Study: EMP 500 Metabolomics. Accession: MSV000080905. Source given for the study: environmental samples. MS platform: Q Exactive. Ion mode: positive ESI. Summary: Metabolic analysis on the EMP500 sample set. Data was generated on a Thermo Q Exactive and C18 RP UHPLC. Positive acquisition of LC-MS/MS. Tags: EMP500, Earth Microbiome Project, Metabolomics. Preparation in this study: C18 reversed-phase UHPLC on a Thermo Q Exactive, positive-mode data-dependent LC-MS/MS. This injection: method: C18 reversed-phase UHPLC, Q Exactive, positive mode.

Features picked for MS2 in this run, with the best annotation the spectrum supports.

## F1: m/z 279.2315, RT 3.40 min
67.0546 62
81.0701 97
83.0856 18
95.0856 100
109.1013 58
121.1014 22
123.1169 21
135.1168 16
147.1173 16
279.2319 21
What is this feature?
Composition C18H31O2+; not identified further.
Annotated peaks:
  67.0546 = C5H7+
  81.0701 = C6H9+ (C12H22O2 lost)
  83.0856 = C6H11+ (C12H20O2 lost)
  95.0856 = C7H11+ (C11H20O2 lost)
  109.1013 = C8H13+ (C10H18O2 lost)
  121.1014 = C9H13+ (C9H18O2 lost)
  123.1169 = C9H15+ (C9H16O2 lost)
  135.1168 = C10H15+ (C8H16O2 lost)
  147.1173 = C11H15+ (C7H16O2 lost)
  279.2319 = C18H31O2+ precursor

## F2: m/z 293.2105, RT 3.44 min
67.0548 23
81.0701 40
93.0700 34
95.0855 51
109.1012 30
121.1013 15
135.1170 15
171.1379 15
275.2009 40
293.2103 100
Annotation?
Composition C18H29O3+; not identified further.
Annotated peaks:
  67.0548 = C5H7+
  81.0701 = C6H9+
  93.0700 = C7H9+
  95.0855 = C7H11+ (C11H18O3 lost)
  109.1012 = C8H13+ (C10H16O3 lost)
  121.1013 = C9H13+ (C9H16O3 lost)
  135.1170 = C10H15+ (C8H14O3 lost)
  171.1379 = C10H19O2+ (C8H10O lost)
  275.2009 = C18H27O2+ (H2O lost)
  293.2103 = C18H29O3+ precursor

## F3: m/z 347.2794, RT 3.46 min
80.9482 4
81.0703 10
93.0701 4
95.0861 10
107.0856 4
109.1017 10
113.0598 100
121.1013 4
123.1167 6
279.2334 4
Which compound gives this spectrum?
Ion C19H39O5+, likely [M+H]+ of C19H38O5; structure open.
Annotated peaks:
  81.0703 = C6H9+
  95.0861 = C7H11+
  109.1017 = C8H13+
  113.0598 = C6H9O2+
  123.1167 = C9H15+

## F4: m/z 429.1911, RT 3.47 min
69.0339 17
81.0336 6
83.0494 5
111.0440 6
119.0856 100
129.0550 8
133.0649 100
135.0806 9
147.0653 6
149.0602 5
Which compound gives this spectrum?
Composition C24H29O7+; not identified further.
Annotated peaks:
  69.0339 = C4H5O+
  81.0336 = C5H5O+
  83.0494 = C5H7O+
  111.0440 = C6H7O2+
  119.0856 = C9H11+
  129.0550 = C6H9O3+
  133.0649 = C9H9O+
  135.0806 = C9H11O+
  147.0653 = C6H11O4+
  149.0602 = C9H9O2+

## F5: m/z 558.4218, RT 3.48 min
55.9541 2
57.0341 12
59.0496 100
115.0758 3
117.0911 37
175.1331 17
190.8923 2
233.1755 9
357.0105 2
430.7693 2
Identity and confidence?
PPG (9), CC(O)COC(C)COC(C)COC(C)COC(C)COC(C)COC(C)COC(C)COC(C)CO; C27H56O10, [M+NH4]+. No standard was run.
Annotated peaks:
  57.0341 = C3H5O+
  59.0496 = C3H7O+
  117.0911 = C6H13O2+
  175.1331 = C9H19O3+
  233.1755 = C12H25O4+
Chance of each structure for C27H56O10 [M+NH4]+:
  PPG (9), CC(O)COC(C)COC(C)COC(C)COC(C)COC(C)COC(C)COC(C)COC(C)CO 97%
  something else 3%

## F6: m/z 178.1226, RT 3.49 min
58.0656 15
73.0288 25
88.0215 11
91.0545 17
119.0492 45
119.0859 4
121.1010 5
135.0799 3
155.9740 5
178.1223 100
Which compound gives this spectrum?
Composition C11H16NO+; not identified further.
Annotated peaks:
  58.0656 = C3H8N+ (C8H8O lost)
  91.0545 = C7H7+ (C4H9NO lost)
  119.0492 = C8H7O+ (C3H9N lost)
  119.0859 = C9H11+ (C2H5NO lost)
  121.1010 = C9H13+ (C2H3NO lost)
  135.0799 = C9H11O+ (C2H5N lost)
  178.1223 = C11H16NO+ precursor
Chance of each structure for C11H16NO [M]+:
  trimethyl(phenacyl)azanium, C[N+](C)(C)CC(=O)c1ccccc1 40%
  (2-formylphenyl)methyl-trimethylazanium, C[N+](C)(C)Cc1ccccc1C=O 14%
  (3-formylphenyl)methyl-trimethylazanium, C[N+](C)(C)Cc1cccc(C=O)c1 10%
  (4-formylphenyl)methyl-trimethylazanium, C[N+](C)(C)Cc1ccc(C=O)cc1 3%
  something else 33%

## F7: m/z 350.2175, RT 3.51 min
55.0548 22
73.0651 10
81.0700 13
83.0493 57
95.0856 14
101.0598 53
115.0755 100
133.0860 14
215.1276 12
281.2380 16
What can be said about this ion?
Ion C16H32NO7+, likely [M+NH4]+ of C16H28O7; structure open.
Annotated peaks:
  55.0548 = C4H7+
  73.0651 = C4H9O+
  81.0700 = C6H9+
  83.0493 = C5H7O+
  95.0856 = C7H11+
  101.0598 = C5H9O2+
  115.0755 = C6H11O2+
  133.0860 = C6H13O3+
  215.1276 = C11H19O4+ (C5H13NO3 lost)

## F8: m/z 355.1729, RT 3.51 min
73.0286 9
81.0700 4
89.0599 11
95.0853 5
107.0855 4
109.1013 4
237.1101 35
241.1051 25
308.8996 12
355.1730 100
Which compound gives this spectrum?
Ion C16H28NaO7+, likely [M+Na]+ of C16H28O7; structure open.
Annotated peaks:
  73.0286 = C3H5O2+
  81.0700 = C6H9+
  89.0599 = C4H9O2+
  95.0853 = C7H11+
  107.0855 = C8H11+
  109.1013 = C8H13+
  237.1101 = C11H18NaO4+ (C5H10O3 lost)
  241.1051 = C10H18NaO5+ (C6H10O2 lost)
  355.1730 = C16H28NaO7+ precursor

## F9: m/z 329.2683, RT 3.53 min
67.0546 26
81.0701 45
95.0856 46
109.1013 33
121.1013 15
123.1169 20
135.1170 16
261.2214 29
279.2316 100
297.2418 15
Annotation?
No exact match. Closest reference: FA 18:1;O methyl ester ([M+H-H2O]+ 295.2632), shifted by +34.0055 (+H2O2). (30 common, 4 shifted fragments) That gives C19H37O4+. Probably two hydroxyls across a double bond; the site is not known. Treat the relationship as a lead only.
Annotated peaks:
  67.0546 = C5H7+
  81.0701 = C6H9+
  95.0856 = C7H11+
  109.1013 = C8H13+
  121.1013 = C9H13+
  123.1169 = C9H15+
  135.1170 = C10H15+ (C9H22O4 lost)
  279.2316 = C18H31O2+ (CH6O2 lost)
  297.2418 = C18H33O3+ (CH4O lost)

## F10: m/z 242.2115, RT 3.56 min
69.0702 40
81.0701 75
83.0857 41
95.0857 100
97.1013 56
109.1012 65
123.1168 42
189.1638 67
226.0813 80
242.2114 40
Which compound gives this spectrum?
Composition C14H28NO2+; not identified further.
Annotated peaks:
  69.0702 = C5H9+ (C9H19NO2 lost)
  81.0701 = C6H9+ (C8H19NO2 lost)
  83.0857 = C6H11+ (C8H17NO2 lost)
  95.0857 = C7H11+ (C7H17NO2 lost)
  97.1013 = C7H13+ (C7H15NO2 lost)
  109.1012 = C8H13+ (C6H15NO2 lost)
  123.1168 = C9H15+ (C5H13NO2 lost)
  189.1638 = C14H21+ (2 H2O + NH3 lost)
  242.2114 = C14H28NO2+ precursor

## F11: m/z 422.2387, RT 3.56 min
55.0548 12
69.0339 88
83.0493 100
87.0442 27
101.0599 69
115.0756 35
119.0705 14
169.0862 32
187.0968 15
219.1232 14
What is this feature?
Ion C19H36NO9+, likely [M+NH4]+ of C19H32O9; structure open.
Annotated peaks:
  55.0548 = C4H7+
  69.0339 = C4H5O+
  83.0493 = C5H7O+
  87.0442 = C4H7O2+
  101.0599 = C5H9O2+
  115.0756 = C6H11O2+
  119.0705 = C5H11O3+
  169.0862 = C9H13O3+
  187.0968 = C9H15O4+
  219.1232 = C10H19O5+

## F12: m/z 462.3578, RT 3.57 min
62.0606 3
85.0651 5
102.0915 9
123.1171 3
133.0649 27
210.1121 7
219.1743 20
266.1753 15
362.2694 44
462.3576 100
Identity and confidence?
Ion C28H48NO4+, likely [M+H]+ of C28H47NO4; structure open.
Annotated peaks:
  62.0606 = C2H8NO+
  85.0651 = C5H9O+
  102.0915 = C5H12NO+
  123.1171 = C9H15+
  133.0649 = C9H9O+
  210.1121 = C11H16NO3+
  219.1743 = C15H23O+
  266.1753 = C15H24NO3+ (C13H24O lost)
  362.2694 = C22H36NO3+ (C6H12O lost)
  462.3576 = C28H48NO4+ precursor
Chance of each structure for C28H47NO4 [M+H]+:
  CC(C)(C)c1cc(CCC(=O)OCCN2C(C)(C)CC(O)CC2(C)C)cc(C(C)(C)C)c1O (in silico) 18%
  CC(C)(C)c1cc(CCC(=O)OC2CC(C)(C)N(CCO)C(C)(C)C2)cc(C(C)(C)C)c1O 6%
  CCCCc1cc(CCC(=O)OCCN2C(C)(C)CC(O)CC2(C)C)cc(CCCC)c1O 5%
  something else 71%

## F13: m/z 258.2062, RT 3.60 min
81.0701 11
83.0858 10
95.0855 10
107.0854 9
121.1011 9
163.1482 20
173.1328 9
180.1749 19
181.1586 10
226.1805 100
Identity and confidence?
Ion C14H28NO3+, likely [M+H]+ of C14H27NO3; structure open.
Annotated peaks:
  81.0701 = C6H9+ (C8H19NO3 lost)
  83.0858 = C6H11+ (C8H17NO3 lost)
  95.0855 = C7H11+ (C7H17NO3 lost)
  107.0854 = C8H11+ (C6H17NO3 lost)
  121.1011 = C9H13+ (C5H15NO3 lost)
  163.1482 = C12H19+ (C2H9NO3 lost)
  173.1328 = C13H17+ (CH11NO3 lost)
  180.1749 = C12H22N+ (C2H6O3 lost)
  181.1586 = C12H21O+ (C2H7NO2 lost)
  226.1805 = C13H24NO2+ (CH4O lost)
Chance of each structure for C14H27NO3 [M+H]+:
  COC(=O)CCCCCCCCCCCC(N)=O (in silico) 9%
  14-amino-14-oxotetradecanoic acid, NC(=O)CCCCCCCCCCCCC(=O)O (in silico) 3%
  something else 88%

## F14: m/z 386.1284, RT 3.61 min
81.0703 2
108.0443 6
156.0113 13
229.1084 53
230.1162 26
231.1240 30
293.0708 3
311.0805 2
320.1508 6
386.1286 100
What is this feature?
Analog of Sulfapyrazole (Cc1cc(NS(=O)(=O)c2ccc(N)cc2)n(-c2ccccc2)n1); mass difference +57.0215, +C2H3NO. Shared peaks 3, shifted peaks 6. Ion C18H20N5O3S+, neutral C18H19N5O3S. The link is tentative.
Annotated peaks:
  108.0443 = C6H6NO+
  156.0113 = C6H6NO2S+
  229.1084 = C12H13N4O+ (C6H7NO2S lost)
  230.1162 = C12H14N4O+•
  231.1240 = C12H15N4O+ (C6H5NO2S lost)
  293.0708 = C12H13N4O3S+ (C6H7N lost)
  386.1286 = C18H20N5O3S+ precursor

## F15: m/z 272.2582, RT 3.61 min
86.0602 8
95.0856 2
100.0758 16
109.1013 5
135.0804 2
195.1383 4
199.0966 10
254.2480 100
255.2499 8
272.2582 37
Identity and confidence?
Ion C16H34NO2+, likely [M+H]+ of C16H33NO2; structure open.
Annotated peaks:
  86.0602 = C4H8NO+ (C12H26O lost)
  100.0758 = C5H10NO+ (C11H24O lost)
  109.1013 = C8H13+ (C8H21NO2 lost)
  254.2480 = C16H32NO+ (H2O lost)
  272.2582 = C16H34NO2+ precursor
Chance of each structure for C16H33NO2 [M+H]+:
  CCCCCCCCCCCCN1CCOC(O)C1 (in silico) 11%
  something else 89%

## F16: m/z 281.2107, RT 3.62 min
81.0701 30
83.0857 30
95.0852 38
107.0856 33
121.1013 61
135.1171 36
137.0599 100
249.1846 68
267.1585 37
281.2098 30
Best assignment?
Composition C17H29O3+; not identified further.
Annotated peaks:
  81.0701 = C6H9+
  83.0857 = C6H11+ (C11H18O3 lost)
  95.0852 = C7H11+ (C10H18O3 lost)
  107.0856 = C8H11+ (C9H18O3 lost)
  121.1013 = C9H13+ (C8H16O3 lost)
  135.1171 = C10H15+ (C7H14O3 lost)
  137.0599 = C8H9O2+ (C9H20O lost)
  249.1846 = C16H25O2+ (CH4O lost)
  281.2098 = C17H29O3+ precursor

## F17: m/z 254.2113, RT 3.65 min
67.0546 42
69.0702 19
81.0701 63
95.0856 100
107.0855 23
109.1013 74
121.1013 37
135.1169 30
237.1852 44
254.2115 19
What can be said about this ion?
Composition C15H28NO2+; not identified further.
Annotated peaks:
  67.0546 = C5H7+ (C10H21NO2 lost)
  69.0702 = C5H9+ (C10H19NO2 lost)
  81.0701 = C6H9+ (C9H19NO2 lost)
  95.0856 = C7H11+ (C8H17NO2 lost)
  107.0855 = C8H11+ (C7H17NO2 lost)
  109.1013 = C8H13+ (C7H15NO2 lost)
  121.1013 = C9H13+ (C6H15NO2 lost)
  135.1169 = C10H15+ (C5H13NO2 lost)
  237.1852 = C15H25O2+ (NH3 lost)
  254.2115 = C15H28NO2+ precursor

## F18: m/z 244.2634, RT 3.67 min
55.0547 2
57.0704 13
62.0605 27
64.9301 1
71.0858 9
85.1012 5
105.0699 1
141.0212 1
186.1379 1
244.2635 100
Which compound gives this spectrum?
Composition C15H34NO+; not identified further.
Annotated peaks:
  55.0547 = C4H7+ (C11H27NO lost)
  57.0704 = C4H9+ (C11H25NO lost)
  62.0605 = C2H8NO+ (C13H26 lost)
  71.0858 = C5H11+ (C10H23NO lost)
  85.1012 = C6H13+ (C9H21NO lost)
  244.2635 = C15H34NO+ precursor

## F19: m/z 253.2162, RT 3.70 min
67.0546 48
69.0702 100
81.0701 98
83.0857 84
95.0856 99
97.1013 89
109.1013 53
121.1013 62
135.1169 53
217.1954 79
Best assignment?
Composition C16H29O2+; not identified further.
Annotated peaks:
  67.0546 = C5H7+ (C11H22O2 lost)
  69.0702 = C5H9+ (C11H20O2 lost)
  81.0701 = C6H9+ (C10H20O2 lost)
  83.0857 = C6H11+ (C10H18O2 lost)
  95.0856 = C7H11+ (C9H18O2 lost)
  97.1013 = C7H13+ (C9H16O2 lost)
  109.1013 = C8H13+ (C8H16O2 lost)
  121.1013 = C9H13+ (C7H16O2 lost)
  135.1169 = C10H15+ (C6H14O2 lost)
  217.1954 = C16H25+ (2 H2O lost)

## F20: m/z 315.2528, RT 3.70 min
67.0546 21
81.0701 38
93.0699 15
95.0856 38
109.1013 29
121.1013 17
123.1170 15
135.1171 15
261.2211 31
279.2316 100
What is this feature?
Ion C18H35O4+, likely [M+H]+ of C18H34O4; structure open.
Annotated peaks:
  67.0546 = C5H7+
  81.0701 = C6H9+
  93.0699 = C7H9+
  95.0856 = C7H11+
  109.1013 = C8H13+
  121.1013 = C9H13+ (C9H22O4 lost)
  123.1170 = C9H15+ (C9H20O4 lost)
  135.1171 = C10H15+ (C8H20O4 lost)
  261.2211 = C18H29O+ (3 H2O lost)
  279.2316 = C18H31O2+ (2 H2O lost)
Chance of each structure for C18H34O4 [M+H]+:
  18-hydroxy-(9,10)-epoxy-octadecanoate, O=C(O)CCCCCCCC1OC1CCCCCCCCO 10%
  something else 90%
